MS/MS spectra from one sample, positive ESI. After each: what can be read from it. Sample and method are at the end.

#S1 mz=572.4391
[mass = 133.0865 | intensity = 100 | ann = C6H13O3+; mass = 177.1130 | intensity = 27 | ann = C8H17O4+; mass = 229.2175 | intensity = 12 | ann = C14H29O2+; mass = 117.0916 | intensity = 10 | ann = C6H13O2+; mass = 141.1646 | intensity = 8 | ann = C10H21+; mass = 185.1900 | intensity = 6 | ann = C12H25O+; mass = 131.0703 | intensity = 5 | ann = C6H11O3+; mass = 221.1386 | intensity = 3; mass = 314.7024 | intensity = 3; mass = 273.2452 | intensity = 3; mass = 299.9116 | intensity = 3; mass = 265.7404 | intensity = 3; mass = 556.7947 | intensity = 3; mass = 103.0754 | intensity = 2; mass = 265.2487 | intensity = 2; mass = 140.9371 | intensity = 2; mass = 555.4089 | intensity = 2; mass = 320.0798 | intensity = 2; mass = 245.0949 | intensity = 2; mass = 97.1012 | intensity = 2; mass = 257.8776 | intensity = 2; mass = 100.0415 | intensity = 2; mass = 253.2030 | intensity = 2; mass = 330.3598 | intensity = 2; mass = 383.7812 | intensity = 2; mass = 99.1173 | intensity = 2; mass = 196.1810 | intensity = 2; mass = 151.1860 | intensity = 2; mass = 154.1414 | intensity = 2; mass = 93.8674 | intensity = 2]
ID: Likely formula C28H58O10 ([M+NH4]+, ion C28H62NO10+). Elutes at 5.9 min.
Chance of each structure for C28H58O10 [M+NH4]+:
  CCCCCCCCCCOCCOCCOCCOCCOCCOCCOCCOCCOCCO 0.50
  CC(C)CCCCCCCOCCOCCOCCOCCOCCOCCOCCOCCOCCO 0.05
  something else 0.45

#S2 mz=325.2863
[mass = 264.2331 | intensity = 100 | ann = C17H30NO+ loss of C2H7NO; mass = 325.2860 | intensity = 33 | ann = C19H37N2O2+ (precursor); mass = 142.9390 | intensity = 21; mass = 102.0916 | intensity = 3; mass = 280.2279 | intensity = 1; mass = 264.2870 | intensity = 1]
ID: The ion is C19H37N2O2+. Elutes at 4.9 min.

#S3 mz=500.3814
[mass = 133.0864 | intensity = 100 | ann = C6H13O3+; mass = 177.1126 | intensity = 39 | ann = C8H17O4+; mass = 201.1854 | intensity = 22 | ann = C12H25O2+; mass = 483.3562 | intensity = 14; mass = 157.1594 | intensity = 12 | ann = C10H21O+; mass = 117.0912 | intensity = 11 | ann = C6H13O2+; mass = 245.2117 | intensity = 10 | ann = C14H29O3+; mass = 371.2285 | intensity = 10 | ann = C16H35O9+; mass = 221.1406 | intensity = 7; mass = 113.1325 | intensity = 6 | ann = C8H17+; mass = 343.1325 | intensity = 4; mass = 239.1495 | intensity = 4; mass = 131.0708 | intensity = 4; mass = 135.1013 | intensity = 3; mass = 433.7139 | intensity = 3; mass = 212.0654 | intensity = 3; mass = 323.9956 | intensity = 3; mass = 330.7444 | intensity = 3; mass = 362.4203 | intensity = 3; mass = 354.9880 | intensity = 3; mass = 444.3410 | intensity = 3; mass = 142.9530 | intensity = 3]
ID: Likely formula C24H50O9 ([M+NH4]+, ion C24H54NO9+). Elutes at 4.5 min.
Chance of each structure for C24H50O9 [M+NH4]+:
  CCCCCCCCOCCOCCOCCOCCOCCOCCOCCOCCO 0.47
  CCCCC(CC)COCCOCCOCCOCCOCCOCCOCCOCCO 0.09
  something else 0.44

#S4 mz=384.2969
[mass = 133.0864 | intensity = 100 | ann = C6H13O3+; mass = 177.1127 | intensity = 35 | ann = C8H17O4+; mass = 173.1540 | intensity = 25 | ann = C10H21O2+; mass = 367.2684 | intensity = 22; mass = 283.1762 | intensity = 20 | ann = C12H27O7+; mass = 129.1279 | intensity = 13 | ann = C8H17O+; mass = 117.0912 | intensity = 8 | ann = C6H13O2+; mass = 217.1807 | intensity = 6; mass = 123.0482 | intensity = 4; mass = 345.0938 | intensity = 4; mass = 353.1313 | intensity = 4; mass = 126.8850 | intensity = 4; mass = 98.9563 | intensity = 3; mass = 124.9463 | intensity = 3]
ID: Likely formula C18H38O7 ([M+NH4]+, ion C18H42NO7+). Elutes at 3.6 min.
Chance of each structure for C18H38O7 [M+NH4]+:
  CCCCCCOCCOCCOCCOCCOCCOCCO 0.43
  CCC(C)CCOCCOCCOCCOCCOCCOCCO 0.08
  something else 0.49

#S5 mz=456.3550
[mass = 133.0866 | intensity = 100 | ann = C6H13O3+; mass = 177.1130 | intensity = 40 | ann = C8H17O4+; mass = 201.1852 | intensity = 16 | ann = C12H25O2+; mass = 439.3280 | intensity = 13 | ann = C22H47O8+ loss of NH3; mass = 117.0913 | intensity = 10 | ann = C6H13O2+; mass = 113.1327 | intensity = 9 | ann = C8H17+; mass = 371.1632 | intensity = 9; mass = 327.2022 | intensity = 9 | ann = C14H31O8+; mass = 283.1768 | intensity = 8 | ann = C12H27O7+; mass = 157.1588 | intensity = 8 | ann = C10H21O+; mass = 245.2135 | intensity = 7; mass = 323.9987 | intensity = 6; mass = 168.8638 | intensity = 5; mass = 152.1126 | intensity = 4; mass = 216.7650 | intensity = 4; mass = 230.7637 | intensity = 4; mass = 307.2494 | intensity = 4; mass = 310.1481 | intensity = 4; mass = 181.1287 | intensity = 4; mass = 129.0541 | intensity = 4; mass = 133.9152 | intensity = 4]
ID: Likely formula C22H46O8 ([M+NH4]+, ion C22H50NO8+). Elutes at 4.6 min.
Chance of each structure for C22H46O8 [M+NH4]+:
  CCCCCCCCOCCOCCOCCOCCOCCOCCOCCO 0.30
  CCCCC(CC)COCCOCCOCCOCCOCCOCCOCCO 0.04
  something else 0.66

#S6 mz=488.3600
[mass = 133.0865 | intensity = 100; mass = 359.2079 | intensity = 84 | ann = C18H31O7+; mass = 277.2175 | intensity = 73; mass = 165.0918 | intensity = 59 | ann = C10H13O2+; mass = 488.3658 | intensity = 54; mass = 121.0653 | intensity = 32 | ann = C8H9O+; mass = 233.1911 | intensity = 32 | ann = C16H25O+; mass = 209.1181 | intensity = 28 | ann = C12H17O3+; mass = 177.1130 | intensity = 27; mass = 471.3329 | intensity = 18 | ann = C26H47O7+ loss of NH3; mass = 315.1818 | intensity = 9 | ann = C16H27O6+; mass = 271.1555 | intensity = 9 | ann = C14H23O5+; mass = 147.0806 | intensity = 8 | ann = C10H11O+; mass = 321.2444 | intensity = 7; mass = 296.8663 | intensity = 5; mass = 167.1083 | intensity = 4; mass = 221.1389 | intensity = 4; mass = 157.9289 | intensity = 3; mass = 149.0973 | intensity = 3; mass = 182.8033 | intensity = 3; mass = 253.1458 | intensity = 2; mass = 323.9971 | intensity = 2; mass = 191.1077 | intensity = 2; mass = 199.1318 | intensity = 2; mass = 377.8315 | intensity = 2; mass = 192.7887 | intensity = 2; mass = 207.1414 | intensity = 2; mass = 426.1490 | intensity = 2; mass = 209.9572 | intensity = 2; mass = 96.1305 | intensity = 2; mass = 358.9679 | intensity = 2; mass = 226.2021 | intensity = 2; mass = 441.6844 | intensity = 2; mass = 121.9189 | intensity = 2]
ID: The ion is C26H50NO7+. Class: Benzene and substituted derivatives. Elutes at 6.2 min.

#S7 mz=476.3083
[mass = 133.0865 | intensity = 100 | ann = C6H13O3+; mass = 177.1129 | intensity = 29 | ann = C8H17O4+; mass = 115.0566 | intensity = 21; mass = 159.0829 | intensity = 20; mass = 203.1095 | intensity = 11; mass = 459.2812 | intensity = 7 | ann = C20H43O11+ loss of NH3; mass = 221.1400 | intensity = 5 | ann = C10H21O5+; mass = 415.2542 | intensity = 4; mass = 355.2781 | intensity = 2; mass = 397.2787 | intensity = 2; mass = 266.0057 | intensity = 2; mass = 224.9801 | intensity = 2; mass = 467.2576 | intensity = 2; mass = 304.9491 | intensity = 2; mass = 310.8357 | intensity = 2; mass = 116.8913 | intensity = 2; mass = 92.8819 | intensity = 2]
ID: C20H42O11, seen as [M+NH4]+; assigned to decaethylene glycol, OCCOCCOCCOCCOCCOCCOCCOCCOCCOCCO. Class: Organooxygen compounds. Elutes at 2.5 min.
Chance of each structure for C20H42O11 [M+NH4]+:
  decaethylene glycol, OCCOCCOCCOCCOCCOCCOCCOCCOCCOCCO 0.91
  something else 0.09

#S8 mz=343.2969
[mass = 240.2332 | intensity = 100 | ann = C15H30NO+; mass = 282.2433 | intensity = 16 | ann = C17H32NO2+ loss of C2H7NO; mass = 343.2972 | intensity = 13 | ann = C19H39N2O3+ (precursor); mass = 105.0337 | intensity = 2; mass = 324.0040 | intensity = 2; mass = 147.0343 | intensity = 1; mass = 235.2282 | intensity = 1; mass = 317.9384 | intensity = 1; mass = 337.6742 | intensity = 1; mass = 211.9550 | intensity = 1; mass = 330.1822 | intensity = 1; mass = 170.8277 | intensity = 1; mass = 241.8918 | intensity = 1]
ID: The ion is C19H39N2O3+. Elutes at 4.6 min.

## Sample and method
Organism or sample type: Homo sapiens
Instrument: LTQ Orbitrap Velos
This injection: strain: HEK293T; material: cells; treatment: viral protein orf6 plasmid; time: 48 h
Data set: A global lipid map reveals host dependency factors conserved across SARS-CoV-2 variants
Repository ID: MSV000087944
